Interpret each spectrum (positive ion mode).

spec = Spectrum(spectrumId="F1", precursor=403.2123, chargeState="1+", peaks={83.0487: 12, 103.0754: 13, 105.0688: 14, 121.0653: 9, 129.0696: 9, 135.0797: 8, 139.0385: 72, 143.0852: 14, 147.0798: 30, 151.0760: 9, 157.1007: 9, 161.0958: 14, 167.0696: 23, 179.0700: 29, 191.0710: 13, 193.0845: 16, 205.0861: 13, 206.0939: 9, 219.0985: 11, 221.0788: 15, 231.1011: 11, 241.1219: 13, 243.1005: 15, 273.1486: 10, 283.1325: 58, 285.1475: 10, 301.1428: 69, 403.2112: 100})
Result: Level 3: related to the [M+H]+ ion of 7-desmethylcitreoviridin, COc1cc(=O)oc(C=CC=CC=CC=CC2(C)OC(C)C(C)(O)C2O)c1C, with +CH2 (+14.0157 Da). (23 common, 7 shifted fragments) Ion C23H31O6+, neutral C23H30O6. The link is tentative. Retention 6.5 min.
Peak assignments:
  m/z 403.2112 precursor
  m/z 301.1428 C18H21O4+
  m/z 285.1475 C18H21O3+
  m/z 283.1325 C18H19O3+
  m/z 273.1486 C17H21O3+
  m/z 243.1005 C15H15O3+
  m/z 231.1011 C14H15O3+
  m/z 221.0788 C12H13O4+
  m/z 206.0939 C12H14O3+•
  m/z 205.0861 C12H13O3+
  m/z 193.0845 C11H13O3+
  m/z 191.0710 C11H11O3+
  m/z 179.0700 C10H11O3+
  m/z 167.0696 C9H11O3+
  m/z 161.0958 C11H13O+
  m/z 157.1007 C12H13+
  m/z 151.0760 C9H11O2+
  m/z 147.0798 C10H11O+
  m/z 143.0852 C11H11+
  m/z 139.0385 C7H7O3+
  m/z 135.0797 C9H11O+
  m/z 129.0696 C10H9+
  m/z 121.0653 C8H9O+
  m/z 105.0688 C8H9+
  m/z 103.0754 C5H11O2+
  m/z 83.0487 C5H7O+

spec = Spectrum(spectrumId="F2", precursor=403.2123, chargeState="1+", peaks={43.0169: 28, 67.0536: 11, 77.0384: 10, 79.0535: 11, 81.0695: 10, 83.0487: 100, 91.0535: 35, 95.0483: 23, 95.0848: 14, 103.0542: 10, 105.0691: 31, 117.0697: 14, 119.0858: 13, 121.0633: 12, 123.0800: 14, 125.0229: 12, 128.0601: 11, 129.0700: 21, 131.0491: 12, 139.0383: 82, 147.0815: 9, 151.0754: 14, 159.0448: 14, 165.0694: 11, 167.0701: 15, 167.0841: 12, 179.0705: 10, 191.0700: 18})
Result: Ion C23H31O6+, likely [M+H]+ of C23H30O6; structure open. Retention 6.5 min.
Peak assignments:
  m/z 191.0700 C11H11O3+
  m/z 179.0705 C10H11O3+
  m/z 167.0841 C13H11+
  m/z 167.0701 C9H11O3+
  m/z 165.0694 C13H9+
  m/z 151.0754 C9H11O2+
  m/z 139.0383 C7H7O3+
  m/z 131.0491 C9H7O+
  m/z 129.0700 C10H9+
  m/z 125.0229 C6H5O3+
  m/z 123.0800 C8H11O+
  m/z 121.0633 C8H9O+
  m/z 119.0858 C9H11+
  m/z 117.0697 C9H9+
  m/z 105.0691 C8H9+
  m/z 103.0542 C8H7+
  m/z 95.0848 C7H11+
  m/z 95.0483 C6H7O+
  m/z 91.0535 C7H7+
  m/z 83.0487 C5H7O+
  m/z 81.0695 C6H9+
  m/z 79.0535 C6H7+
  m/z 77.0384 C6H5+
  m/z 67.0536 C5H7+
  m/z 43.0169 C2H3O+
Ranked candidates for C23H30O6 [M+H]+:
  Citreoviridin, COc1cc(=O)oc(C=CC=CC=CC(C)=CC2(C)OC(C)C(C)(O)C2O)c1C 0.15
  Citreoviridin 1b, COc1cc(C=CC=CC=CC(C)=CC2(C)OC(C)C(C)(O)C2O)oc(=O)c1C 0.11
  COc1cc(=O)oc(C2(C)OC2C(C)=CC(C)=CC2(C)OC(C)C3(C)OC23)c1C 0.06
  none of these 0.68

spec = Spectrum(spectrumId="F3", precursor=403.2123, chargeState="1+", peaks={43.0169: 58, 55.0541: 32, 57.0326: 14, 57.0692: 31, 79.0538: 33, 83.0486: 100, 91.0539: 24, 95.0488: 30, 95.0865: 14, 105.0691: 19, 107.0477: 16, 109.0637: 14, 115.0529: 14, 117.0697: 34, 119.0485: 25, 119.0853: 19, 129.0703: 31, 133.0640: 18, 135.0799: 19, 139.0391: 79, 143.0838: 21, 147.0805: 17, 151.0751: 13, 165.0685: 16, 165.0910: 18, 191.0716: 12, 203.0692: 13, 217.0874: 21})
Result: Ion C23H31O6+, likely [M+H]+ of C23H30O6; structure open. Retention 6.5 min.
Peak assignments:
  m/z 203.0692 C12H11O3+
  m/z 165.0910 C10H13O2+
  m/z 165.0685 C13H9+
  m/z 151.0751 C9H11O2+
  m/z 147.0805 C10H11O+
  m/z 139.0391 C7H7O3+
  m/z 135.0799 C9H11O+
  m/z 133.0640 C9H9O+
  m/z 129.0703 C10H9+
  m/z 119.0853 C9H11+
  m/z 119.0485 C8H7O+
  m/z 117.0697 C9H9+
  m/z 115.0529 C9H7+
  m/z 109.0637 C7H9O+
  m/z 107.0477 C7H7O+
  m/z 105.0691 C8H9+
  m/z 95.0488 C6H7O+
  m/z 91.0539 C7H7+
  m/z 83.0486 C5H7O+
  m/z 79.0538 C6H7+
  m/z 57.0692 C4H9+
  m/z 57.0326 C3H5O+
  m/z 55.0541 C4H7+
  m/z 43.0169 C2H3O+
Ranked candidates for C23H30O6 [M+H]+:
  Citreoviridin, COc1cc(=O)oc(C=CC=CC=CC(C)=CC2(C)OC(C)C(C)(O)C2O)c1C 0.15
  Citreoviridin 1b, COc1cc(C=CC=CC=CC(C)=CC2(C)OC(C)C(C)(O)C2O)oc(=O)c1C 0.11
  COc1cc(=O)oc(C2(C)OC2C(C)=CC(C)=CC2(C)OC(C)C3(C)OC23)c1C 0.06
  none of these 0.68

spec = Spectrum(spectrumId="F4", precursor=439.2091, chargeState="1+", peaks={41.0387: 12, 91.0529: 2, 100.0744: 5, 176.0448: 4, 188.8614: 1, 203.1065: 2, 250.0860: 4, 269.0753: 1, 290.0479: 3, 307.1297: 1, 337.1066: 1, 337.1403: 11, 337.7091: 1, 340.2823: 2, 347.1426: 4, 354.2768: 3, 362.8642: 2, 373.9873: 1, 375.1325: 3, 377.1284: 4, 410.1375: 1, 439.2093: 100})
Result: Unknown. Retention 6.5 min.

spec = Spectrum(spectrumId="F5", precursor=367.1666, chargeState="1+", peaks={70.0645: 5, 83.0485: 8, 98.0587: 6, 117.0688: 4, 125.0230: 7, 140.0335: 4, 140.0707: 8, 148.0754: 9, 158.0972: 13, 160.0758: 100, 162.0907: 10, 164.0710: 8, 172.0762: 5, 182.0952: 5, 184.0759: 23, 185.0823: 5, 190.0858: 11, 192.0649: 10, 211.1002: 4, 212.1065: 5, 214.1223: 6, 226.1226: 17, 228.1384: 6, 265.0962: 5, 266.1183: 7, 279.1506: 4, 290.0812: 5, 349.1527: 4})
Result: Ion C21H23N2O4+, likely [M+H]+ of C21H22N2O4; structure open. Retention 6.5 min.
Peak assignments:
  m/z 290.0812 C18H12NO3+
  m/z 266.1183 C17H16NO2+
  m/z 265.0962 C16H13N2O2+
  m/z 228.1384 C15H18NO+
  m/z 226.1226 C15H16NO+
  m/z 214.1223 C14H16NO+
  m/z 212.1065 C14H14NO+
  m/z 192.0649 C10H10NO3+
  m/z 190.0858 C11H12NO2+
  m/z 184.0759 C12H10NO+
  m/z 182.0952 C13H12N+
  m/z 172.0762 C11H10NO+
  m/z 164.0710 C9H10NO2+
  m/z 162.0907 C10H12NO+
  m/z 160.0758 C10H10NO+
  m/z 148.0754 C9H10NO+
  m/z 140.0707 C7H10NO2+
  m/z 125.0230 C6H5O3+
  m/z 117.0688 C9H9+
  m/z 98.0587 C5H8NO+
  m/z 83.0485 C5H7O+
  m/z 70.0645 C4H8N+
Ranked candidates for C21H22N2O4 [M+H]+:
  Speradine a, CC(=O)C1=C(O)C2C3C4C(=O)N(C)c5cccc(c54)CC3C(C)(C)N2C1=O 0.42
  none of these 0.58

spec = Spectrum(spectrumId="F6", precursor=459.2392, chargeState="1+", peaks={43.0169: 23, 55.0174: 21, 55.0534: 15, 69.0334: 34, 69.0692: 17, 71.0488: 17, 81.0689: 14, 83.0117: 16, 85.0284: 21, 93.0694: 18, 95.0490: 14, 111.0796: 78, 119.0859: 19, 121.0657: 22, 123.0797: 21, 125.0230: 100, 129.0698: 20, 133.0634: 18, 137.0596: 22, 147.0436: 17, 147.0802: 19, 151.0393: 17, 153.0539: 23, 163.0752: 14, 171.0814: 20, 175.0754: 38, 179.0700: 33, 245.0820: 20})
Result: Composition C26H35O7+; not identified further. Retention 6.5 min.
Peak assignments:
  m/z 179.0700 C10H11O3+
  m/z 175.0754 C11H11O2+
  m/z 163.0752 C10H11O2+
  m/z 153.0539 C8H9O3+
  m/z 151.0393 C8H7O3+
  m/z 147.0802 C10H11O+
  m/z 147.0436 C9H7O2+
  m/z 137.0596 C8H9O2+
  m/z 133.0634 C9H9O+
  m/z 129.0698 C10H9+
  m/z 125.0230 C6H5O3+
  m/z 123.0797 C8H11O+
  m/z 119.0859 C9H11+
  m/z 111.0796 C7H11O+
  m/z 95.0490 C6H7O+
  m/z 93.0694 C7H9+
  m/z 85.0284 C4H5O2+
  m/z 83.0117 C4H3O2+
  m/z 81.0689 C6H9+
  m/z 71.0488 C4H7O+
  m/z 69.0692 C5H9+
  m/z 69.0334 C4H5O+
  m/z 55.0534 C4H7+
  m/z 55.0174 C3H3O+
  m/z 43.0169 C2H3O+

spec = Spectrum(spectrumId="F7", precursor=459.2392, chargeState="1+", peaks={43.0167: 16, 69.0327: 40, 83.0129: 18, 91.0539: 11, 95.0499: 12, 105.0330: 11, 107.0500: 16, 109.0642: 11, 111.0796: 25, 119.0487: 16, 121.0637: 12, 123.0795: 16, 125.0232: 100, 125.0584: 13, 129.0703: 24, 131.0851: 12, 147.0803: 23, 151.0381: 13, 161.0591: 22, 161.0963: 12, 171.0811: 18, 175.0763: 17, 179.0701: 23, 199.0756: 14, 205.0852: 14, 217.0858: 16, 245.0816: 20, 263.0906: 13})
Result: Ion C26H35O7+, likely [M+H]+ of C26H34O7; structure open. Retention 6.6 min.
Peak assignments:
  m/z 263.0906 C14H15O5+
  m/z 245.0816 C14H13O4+
  m/z 217.0858 C13H13O3+
  m/z 205.0852 C12H13O3+
  m/z 199.0756 C13H11O2+
  m/z 179.0701 C10H11O3+
  m/z 171.0811 C12H11O+
  m/z 161.0963 C11H13O+
  m/z 161.0591 C10H9O2+
  m/z 151.0381 C8H7O3+
  m/z 147.0803 C10H11O+
  m/z 131.0851 C10H11+
  m/z 129.0703 C10H9+
  m/z 125.0584 C7H9O2+
  m/z 125.0232 C6H5O3+
  m/z 123.0795 C8H11O+
  m/z 121.0637 C8H9O+
  m/z 119.0487 C8H7O+
  m/z 111.0796 C7H11O+
  m/z 109.0642 C7H9O+
  m/z 105.0330 C7H5O+
  m/z 95.0499 C6H7O+
  m/z 91.0539 C7H7+
  m/z 83.0129 C4H3O2+
  m/z 69.0327 C4H5O+
  m/z 43.0167 C2H3O+

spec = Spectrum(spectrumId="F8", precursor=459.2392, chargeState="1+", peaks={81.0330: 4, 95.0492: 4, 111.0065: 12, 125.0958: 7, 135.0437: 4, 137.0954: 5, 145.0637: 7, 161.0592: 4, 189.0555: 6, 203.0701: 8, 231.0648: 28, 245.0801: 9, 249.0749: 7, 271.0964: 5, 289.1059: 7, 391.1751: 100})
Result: Ion C26H35O7+, likely [M+H]+ of C26H34O7; structure open. Retention 6.6 min.
Peak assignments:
  m/z 391.1751 C21H27O7+
  m/z 289.1059 C16H17O5+
  m/z 271.0964 C16H15O4+
  m/z 249.0749 C13H13O5+
  m/z 245.0801 C14H13O4+
  m/z 231.0648 C13H11O4+
  m/z 203.0701 C12H11O3+
  m/z 145.0637 C10H9O+
  m/z 137.0954 C9H13O+
  m/z 125.0958 C8H13O+
  m/z 111.0065 C5H3O3+

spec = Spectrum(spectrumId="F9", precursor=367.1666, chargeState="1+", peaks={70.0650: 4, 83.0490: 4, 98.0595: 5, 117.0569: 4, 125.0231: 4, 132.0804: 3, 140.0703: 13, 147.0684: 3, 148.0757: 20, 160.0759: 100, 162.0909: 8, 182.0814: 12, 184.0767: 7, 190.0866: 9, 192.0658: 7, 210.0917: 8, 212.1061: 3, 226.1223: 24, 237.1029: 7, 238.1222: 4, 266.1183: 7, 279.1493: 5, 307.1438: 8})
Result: Ion C21H23N2O4+, likely [M+H]+ of C21H22N2O4; structure open. Retention 6.6 min.
Peak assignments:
  m/z 307.1438 C19H19N2O2+
  m/z 279.1493 C18H19N2O+
  m/z 266.1183 C17H16NO2+
  m/z 237.1029 C15H13N2O+
  m/z 226.1223 C15H16NO+
  m/z 210.0917 C14H12NO+
  m/z 192.0658 C10H10NO3+
  m/z 190.0866 C11H12NO2+
  m/z 182.0814 C9H12NO3+
  m/z 162.0909 C10H12NO+
  m/z 160.0759 C10H10NO+
  m/z 148.0757 C9H10NO+
  m/z 140.0703 C7H10NO2+
  m/z 98.0595 C5H8NO+
Ranked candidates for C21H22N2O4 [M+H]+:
  Speradine a, CC(=O)C1=C(O)C2C3C4C(=O)N(C)c5cccc(c54)CC3C(C)(C)N2C1=O 0.42
  none of these 0.58

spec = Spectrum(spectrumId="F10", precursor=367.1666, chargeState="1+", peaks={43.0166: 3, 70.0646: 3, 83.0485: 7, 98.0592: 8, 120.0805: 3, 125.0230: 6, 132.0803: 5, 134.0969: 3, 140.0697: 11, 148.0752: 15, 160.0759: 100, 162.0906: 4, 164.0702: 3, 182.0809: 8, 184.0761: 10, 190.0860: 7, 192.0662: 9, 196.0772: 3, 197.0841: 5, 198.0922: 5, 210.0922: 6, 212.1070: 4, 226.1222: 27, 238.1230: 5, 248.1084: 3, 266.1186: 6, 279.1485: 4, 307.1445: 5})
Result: Ion C21H23N2O4+, likely [M+H]+ of C21H22N2O4; structure open. Retention 6.7 min.
Peak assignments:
  m/z 307.1445 C19H19N2O2+
  m/z 266.1186 C17H16NO2+
  m/z 238.1230 C16H16NO+
  m/z 226.1222 C15H16NO+
  m/z 210.0922 C14H12NO+
  m/z 192.0662 C10H10NO3+
  m/z 190.0860 C11H12NO2+
  m/z 184.0761 C12H10NO+
  m/z 182.0809 C9H12NO3+
  m/z 160.0759 C10H10NO+
  m/z 148.0752 C9H10NO+
  m/z 140.0697 C7H10NO2+
  m/z 132.0803 C9H10N+
  m/z 125.0230 C6H5O3+
  m/z 98.0592 C5H8NO+
  m/z 83.0485 C5H7O+
Ranked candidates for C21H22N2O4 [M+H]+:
  Speradine a, CC(=O)C1=C(O)C2C3C4C(=O)N(C)c5cccc(c54)CC3C(C)(C)N2C1=O 0.42
  none of these 0.58

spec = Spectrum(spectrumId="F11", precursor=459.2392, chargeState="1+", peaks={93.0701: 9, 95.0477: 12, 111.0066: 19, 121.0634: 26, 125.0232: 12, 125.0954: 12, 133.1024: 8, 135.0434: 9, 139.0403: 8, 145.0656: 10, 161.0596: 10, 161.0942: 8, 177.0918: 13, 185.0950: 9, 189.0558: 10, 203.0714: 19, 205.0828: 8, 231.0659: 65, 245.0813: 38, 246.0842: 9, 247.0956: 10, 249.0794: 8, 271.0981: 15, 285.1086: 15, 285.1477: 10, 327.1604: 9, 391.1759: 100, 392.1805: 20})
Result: Ion C26H35O7+, likely [M+H]+ of C26H34O7; structure open. Retention 6.7 min.
Peak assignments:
  m/z 391.1759 C21H27O7+
  m/z 327.1604 C20H23O4+
  m/z 285.1477 C18H21O3+
  m/z 247.0956 C14H15O4+
  m/z 245.0813 C14H13O4+
  m/z 231.0659 C13H11O4+
  m/z 185.0950 C13H13O+
  m/z 161.0596 C10H9O2+
  m/z 135.0434 C8H7O2+
  m/z 125.0954 C8H13O+
  m/z 125.0232 C6H5O3+
  m/z 121.0634 C8H9O+
  m/z 111.0066 C5H3O3+
  m/z 95.0477 C6H7O+
  m/z 93.0701 C7H9+

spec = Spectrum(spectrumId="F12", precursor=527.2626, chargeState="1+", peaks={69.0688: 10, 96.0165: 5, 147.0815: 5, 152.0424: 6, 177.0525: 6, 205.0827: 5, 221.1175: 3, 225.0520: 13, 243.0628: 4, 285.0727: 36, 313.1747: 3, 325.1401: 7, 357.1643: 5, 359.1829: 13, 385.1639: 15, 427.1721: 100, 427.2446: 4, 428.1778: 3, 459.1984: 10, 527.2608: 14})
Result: No confident match or formula. Retention 6.7 min.

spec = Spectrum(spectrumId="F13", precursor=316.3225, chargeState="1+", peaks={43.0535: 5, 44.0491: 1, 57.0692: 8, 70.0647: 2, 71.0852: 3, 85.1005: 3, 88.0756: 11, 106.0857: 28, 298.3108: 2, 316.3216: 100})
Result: Composition C19H42NO2+; not identified further. Retention 6.7 min.
Peak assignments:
  m/z 316.3216 precursor
  m/z 298.3108 C19H40NO+
  m/z 85.1005 C6H13+
  m/z 71.0852 C5H11+
  m/z 57.0692 C4H9+
  m/z 43.0535 C3H7+

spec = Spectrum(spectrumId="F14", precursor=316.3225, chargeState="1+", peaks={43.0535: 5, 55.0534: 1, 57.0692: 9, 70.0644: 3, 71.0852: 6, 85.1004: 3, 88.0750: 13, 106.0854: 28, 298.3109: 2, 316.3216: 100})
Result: Composition C19H42NO2+; not identified further. Retention 6.8 min.
Peak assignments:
  m/z 316.3216 precursor
  m/z 298.3109 C19H40NO+
  m/z 85.1004 C6H13+
  m/z 71.0852 C5H11+
  m/z 57.0692 C4H9+
  m/z 43.0535 C3H7+

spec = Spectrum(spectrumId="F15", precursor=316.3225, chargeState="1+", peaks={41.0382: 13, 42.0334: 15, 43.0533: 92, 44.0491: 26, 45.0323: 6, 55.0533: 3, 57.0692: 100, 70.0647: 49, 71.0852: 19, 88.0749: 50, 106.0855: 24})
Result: Ion C19H42NO2+, likely [M+H]+ of C19H41NO2; structure open. Class: Organonitrogen compounds. Retention 6.8 min.
Peak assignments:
  m/z 106.0855 C4H12NO2+
  m/z 88.0749 C4H10NO+
  m/z 71.0852 C5H11+
  m/z 70.0647 C4H8N+
  m/z 57.0692 C4H9+
  m/z 45.0323 C2H5O+
  m/z 44.0491 C2H6N+
  m/z 43.0533 C3H7+
  m/z 42.0334 C2H4N+
  m/z 41.0382 C3H5+
Ranked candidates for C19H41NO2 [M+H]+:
  2-[2-hydroxyethyl(pentadecyl)amino]ethanol, CCCCCCCCCCCCCCCN(CCO)CCO 0.44
  2-[2-hydroxyethyl(13-methyltetradecyl)amino]ethanol, CC(C)CCCCCCCCCCCCN(CCO)CCO 0.04
  none of these 0.52

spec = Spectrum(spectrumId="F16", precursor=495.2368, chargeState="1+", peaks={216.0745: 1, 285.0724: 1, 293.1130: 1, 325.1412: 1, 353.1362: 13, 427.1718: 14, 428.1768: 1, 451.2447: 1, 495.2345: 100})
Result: Ion C27H36NaO7+, likely [M+Na]+ of C27H36O7; structure open. Retention 6.8 min.
Peak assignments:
  m/z 495.2345 precursor
  m/z 451.2447 C26H36NaO5+
  m/z 427.1718 C22H28NaO7+
  m/z 293.1130 C17H18NaO3+
  m/z 285.0724 C14H14NaO5+
  m/z 216.0745 C11H13NaO3+•
Ranked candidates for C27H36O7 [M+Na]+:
  Avertoxin A, CCC1OC2OC(C=CC=CC=Cc3oc(=O)cc(OCC=C(C)C)c3C)C(O)C2(C)C1(C)O 0.45
  Avertoxin D, CCC1OC2OC(C=CC=CC=Cc3oc(=O)c4c(c3C)OC(C)C4(C)C)C(O)C2(C)C1(C)O 0.08
  9-Methoxystrobilurin K, C=CC(C)(C)OC1COc2ccc(C=CC(OC)=C(C)C(=COC)C(=O)OC)cc2OC1(C)C 0.07
  C=CC(C)(C)Oc1ccc(C=CC(OC)=C(C)C(=COC)C(=O)OC)cc1OCC1OC1(C)C 0.05
  none of these 0.35

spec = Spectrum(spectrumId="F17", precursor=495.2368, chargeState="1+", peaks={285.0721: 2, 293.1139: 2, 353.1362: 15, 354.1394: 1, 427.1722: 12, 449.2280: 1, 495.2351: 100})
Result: Ion C27H36NaO7+, likely [M+Na]+ of C27H36O7; structure open. Retention 6.8 min.
Peak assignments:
  m/z 495.2351 precursor
  m/z 427.1722 C22H28NaO7+
  m/z 293.1139 C17H18NaO3+
  m/z 285.0721 C14H14NaO5+
Ranked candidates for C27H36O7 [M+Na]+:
  Avertoxin A, CCC1OC2OC(C=CC=CC=Cc3oc(=O)cc(OCC=C(C)C)c3C)C(O)C2(C)C1(C)O 0.45
  Avertoxin D, CCC1OC2OC(C=CC=CC=Cc3oc(=O)c4c(c3C)OC(C)C4(C)C)C(O)C2(C)C1(C)O 0.08
  9-Methoxystrobilurin K, C=CC(C)(C)OC1COc2ccc(C=CC(OC)=C(C)C(=COC)C(=O)OC)cc2OC1(C)C 0.07
  C=CC(C)(C)Oc1ccc(C=CC(OC)=C(C)C(=COC)C(=O)OC)cc1OCC1OC1(C)C 0.05
  none of these 0.35

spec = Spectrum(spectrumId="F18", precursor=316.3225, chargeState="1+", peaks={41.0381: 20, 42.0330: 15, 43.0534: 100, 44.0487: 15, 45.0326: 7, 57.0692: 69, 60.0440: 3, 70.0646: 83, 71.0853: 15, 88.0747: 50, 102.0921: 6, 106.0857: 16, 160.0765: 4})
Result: Ion C19H42NO2+, likely [M+H]+ of C19H41NO2; structure open. Class: Organonitrogen compounds. Retention 6.8 min.
Peak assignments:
  m/z 106.0857 C4H12NO2+
  m/z 102.0921 C5H12NO+
  m/z 88.0747 C4H10NO+
  m/z 71.0853 C5H11+
  m/z 70.0646 C4H8N+
  m/z 57.0692 C4H9+
  m/z 45.0326 C2H5O+
  m/z 44.0487 C2H6N+
  m/z 43.0534 C3H7+
  m/z 42.0330 C2H4N+
  m/z 41.0381 C3H5+
Ranked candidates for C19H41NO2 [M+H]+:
  2-[2-hydroxyethyl(pentadecyl)amino]ethanol, CCCCCCCCCCCCCCCN(CCO)CCO 0.44
  2-[2-hydroxyethyl(13-methyltetradecyl)amino]ethanol, CC(C)CCCCCCCCCCCCN(CCO)CCO 0.04
  none of these 0.52

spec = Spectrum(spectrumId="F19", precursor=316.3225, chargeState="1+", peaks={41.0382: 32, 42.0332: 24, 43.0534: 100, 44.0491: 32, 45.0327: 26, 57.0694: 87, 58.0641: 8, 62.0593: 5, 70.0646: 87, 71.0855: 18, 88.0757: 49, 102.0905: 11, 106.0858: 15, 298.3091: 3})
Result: Ion C19H42NO2+, likely [M+H]+ of C19H41NO2; structure open. Class: Organonitrogen compounds. Retention 6.8 min.
Peak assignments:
  m/z 106.0858 C4H12NO2+
  m/z 102.0905 C5H12NO+
  m/z 88.0757 C4H10NO+
  m/z 71.0855 C5H11+
  m/z 70.0646 C4H8N+
  m/z 62.0593 C2H8NO+
  m/z 58.0641 C3H8N+
  m/z 57.0694 C4H9+
  m/z 45.0327 C2H5O+
  m/z 44.0491 C2H6N+
  m/z 43.0534 C3H7+
  m/z 42.0332 C2H4N+
  m/z 41.0382 C3H5+
Ranked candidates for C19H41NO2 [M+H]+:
  2-[2-hydroxyethyl(pentadecyl)amino]ethanol, CCCCCCCCCCCCCCCN(CCO)CCO 0.44
  2-[2-hydroxyethyl(13-methyltetradecyl)amino]ethanol, CC(C)CCCCCCCCCCCCN(CCO)CCO 0.04
  none of these 0.52

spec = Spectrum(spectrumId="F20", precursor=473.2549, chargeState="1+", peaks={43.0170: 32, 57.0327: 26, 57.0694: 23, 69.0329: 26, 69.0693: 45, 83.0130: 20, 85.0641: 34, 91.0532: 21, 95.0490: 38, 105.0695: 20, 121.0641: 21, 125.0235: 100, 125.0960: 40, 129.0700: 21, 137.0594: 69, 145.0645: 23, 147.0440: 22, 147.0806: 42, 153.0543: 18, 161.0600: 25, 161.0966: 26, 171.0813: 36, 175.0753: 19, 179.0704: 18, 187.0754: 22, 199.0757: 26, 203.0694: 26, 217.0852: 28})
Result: Composition C27H37O7+; not identified further. Retention 6.8 min.
Peak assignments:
  m/z 217.0852 C13H13O3+
  m/z 203.0694 C12H11O3+
  m/z 199.0757 C13H11O2+
  m/z 187.0754 C12H11O2+
  m/z 179.0704 C10H11O3+
  m/z 175.0753 C11H11O2+
  m/z 161.0966 C11H13O+
  m/z 161.0600 C10H9O2+
  m/z 153.0543 C8H9O3+
  m/z 147.0806 C10H11O+
  m/z 147.0440 C9H7O2+
  m/z 145.0645 C10H9O+
  m/z 137.0594 C8H9O2+
  m/z 129.0700 C10H9+
  m/z 125.0960 C8H13O+
  m/z 125.0235 C6H5O3+
  m/z 121.0641 C8H9O+
  m/z 105.0695 C8H9+
  m/z 95.0490 C6H7O+
  m/z 91.0532 C7H7+
  m/z 85.0641 C5H9O+
  m/z 83.0130 C4H3O2+
  m/z 69.0693 C5H9+
  m/z 69.0329 C4H5O+
  m/z 57.0694 C4H9+
  m/z 57.0327 C3H5O+
  m/z 43.0170 C2H3O+

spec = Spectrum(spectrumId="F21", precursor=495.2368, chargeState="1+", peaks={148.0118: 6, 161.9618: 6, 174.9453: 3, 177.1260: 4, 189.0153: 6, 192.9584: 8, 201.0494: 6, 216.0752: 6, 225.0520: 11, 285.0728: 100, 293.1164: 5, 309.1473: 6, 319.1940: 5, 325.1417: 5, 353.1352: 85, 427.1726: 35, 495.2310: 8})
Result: Ion C27H36NaO7+, likely [M+Na]+ of C27H36O7; structure open. Class: Furofurans. Retention 6.9 min.
Peak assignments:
  m/z 495.2310 precursor
  m/z 293.1164 C19H17O3+
  m/z 225.0520 C12H10NaO3+
  m/z 189.0153 C8H6NaO4+
Ranked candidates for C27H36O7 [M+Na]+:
  Avertoxin A, CCC1OC2OC(C=CC=CC=Cc3oc(=O)cc(OCC=C(C)C)c3C)C(O)C2(C)C1(C)O 0.50
  C=CC(C)(C)Oc1ccc(C=CC(OC)=C(C)C(=COC)C(=O)OC)cc1OCC1OC1(C)C 0.06
  none of these 0.44

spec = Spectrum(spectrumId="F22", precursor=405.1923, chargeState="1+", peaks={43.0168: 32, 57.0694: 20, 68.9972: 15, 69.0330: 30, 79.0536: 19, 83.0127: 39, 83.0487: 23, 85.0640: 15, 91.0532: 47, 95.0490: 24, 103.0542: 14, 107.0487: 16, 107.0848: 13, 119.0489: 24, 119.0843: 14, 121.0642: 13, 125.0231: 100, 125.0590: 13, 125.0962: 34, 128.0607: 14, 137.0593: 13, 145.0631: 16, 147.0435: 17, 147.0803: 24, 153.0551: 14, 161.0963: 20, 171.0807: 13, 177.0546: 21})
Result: Composition C22H29O7+; not identified further. Possibly formed in the source. Retention 6.9 min.
Peak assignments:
  m/z 177.0546 C10H9O3+
  m/z 171.0807 C12H11O+
  m/z 161.0963 C11H13O+
  m/z 153.0551 C8H9O3+
  m/z 147.0803 C10H11O+
  m/z 147.0435 C9H7O2+
  m/z 145.0631 C10H9O+
  m/z 137.0593 C8H9O2+
  m/z 128.0607 C10H8+•
  m/z 125.0962 C8H13O+
  m/z 125.0590 C7H9O2+
  m/z 125.0231 C6H5O3+
  m/z 121.0642 C8H9O+
  m/z 119.0843 C9H11+
  m/z 119.0489 C8H7O+
  m/z 107.0848 C8H11+
  m/z 107.0487 C7H7O+
  m/z 103.0542 C8H7+
  m/z 95.0490 C6H7O+
  m/z 91.0532 C7H7+
  m/z 85.0640 C5H9O+
  m/z 83.0487 C5H7O+
  m/z 83.0127 C4H3O2+
  m/z 79.0536 C6H7+
  m/z 69.0330 C4H5O+
  m/z 68.9972 C3HO2+
  m/z 57.0694 C4H9+
  m/z 43.0168 C2H3O+

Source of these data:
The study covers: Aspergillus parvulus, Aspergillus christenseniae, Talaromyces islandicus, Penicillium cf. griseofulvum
Instrument: 6545 Q-TOF LC/MS
Data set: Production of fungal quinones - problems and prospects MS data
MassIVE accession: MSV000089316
